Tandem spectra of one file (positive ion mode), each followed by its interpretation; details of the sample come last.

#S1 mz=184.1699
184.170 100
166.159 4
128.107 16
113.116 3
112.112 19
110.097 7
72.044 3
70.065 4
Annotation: Likely formula C11H21NO ([M+H]+, ion C11H22NO+). Estimated probability 0.94. It comes off at 12.2 min.
Assigned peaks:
- 70.065 C4H8N+ (C7H14O lost)
- 72.044 C3H6NO+ (C8H16 lost)
- 110.097 C7H12N+ (C4H10O lost)
- 112.112 C7H14N+ (C4H8O lost)
- 128.107 C7H14NO+ (C4H8 lost)
- 166.159 C11H20N+ (H2O lost)
- 184.170 C11H22NO+ (precursor)

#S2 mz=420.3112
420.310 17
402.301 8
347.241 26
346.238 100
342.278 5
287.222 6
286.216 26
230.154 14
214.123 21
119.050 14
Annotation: Composition C25H42NO4+; not identified further. Estimated probability 0.98. It comes off at 12.4 min.
Assigned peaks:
- 119.050 C8H7O+
- 214.123 C14H16NO+
- 230.154 C15H20NO+ (C10H22O3 lost)
- 286.216 C19H28NO+ (C6H14O3 lost)
- 342.278 C23H36NO+ (C2H6O3 lost)
- 346.238 C21H32NO3+ (C4H10O lost)
- 402.301 C25H40NO3+ (H2O lost)
- 420.310 C25H42NO4+ (precursor)

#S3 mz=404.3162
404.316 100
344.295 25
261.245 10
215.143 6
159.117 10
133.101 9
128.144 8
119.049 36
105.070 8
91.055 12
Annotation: Composition C25H42NO3+; not identified further. Estimated probability 0.99. It comes off at 12.8 min.
Assigned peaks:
- 91.055 C7H7+
- 105.070 C8H9+
- 119.049 C8H7O+
- 128.144 C8H18N+
- 133.101 C10H13+
- 159.117 C12H15+
- 215.143 C15H19O+ (C10H23NO2 lost)
- 261.245 C18H31N+•
- 344.295 C23H38NO+ (C2H4O2 lost)
- 404.316 C25H42NO3+ (precursor)

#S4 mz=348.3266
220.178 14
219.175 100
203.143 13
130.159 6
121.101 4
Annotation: Composition C23H42NO+; not identified further. Likely class: Benzene and substituted derivatives. Estimated probability 1.00. It comes off at 14.2 min.
Assigned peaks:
- 130.159 C8H20N+
- 219.175 C15H23O+ (C8H19N lost)

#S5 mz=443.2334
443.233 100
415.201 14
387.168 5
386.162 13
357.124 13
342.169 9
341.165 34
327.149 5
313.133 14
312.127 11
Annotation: [M+H]+ of Rhodamine 6g (C28H30N2O3); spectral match. CCN=c1cc2oc3cc(NCC)c(C)cc3c(-c3ccccc3C(=O)OCC)c-2cc1C. It comes off at 14.2 min.
Assigned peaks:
- 312.127 C21H16N2O+•
- 313.133 C21H17N2O+ (C7H14O2 lost)
- 327.149 C22H19N2O+ (C6H12O2 lost)
- 341.165 C23H21N2O+ (C5H10O2 lost)
- 357.124 C22H17N2O3+ (C6H14 lost)
- 386.162 C24H22N2O3+•
- 415.201 C26H27N2O3+ (C2H4 lost)
- 443.233 C28H31N2O3+ (precursor)

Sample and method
Organism: Pseudo-nitzschia multistriata
Mass spectrometer: Bruker Daltonics maXis series
This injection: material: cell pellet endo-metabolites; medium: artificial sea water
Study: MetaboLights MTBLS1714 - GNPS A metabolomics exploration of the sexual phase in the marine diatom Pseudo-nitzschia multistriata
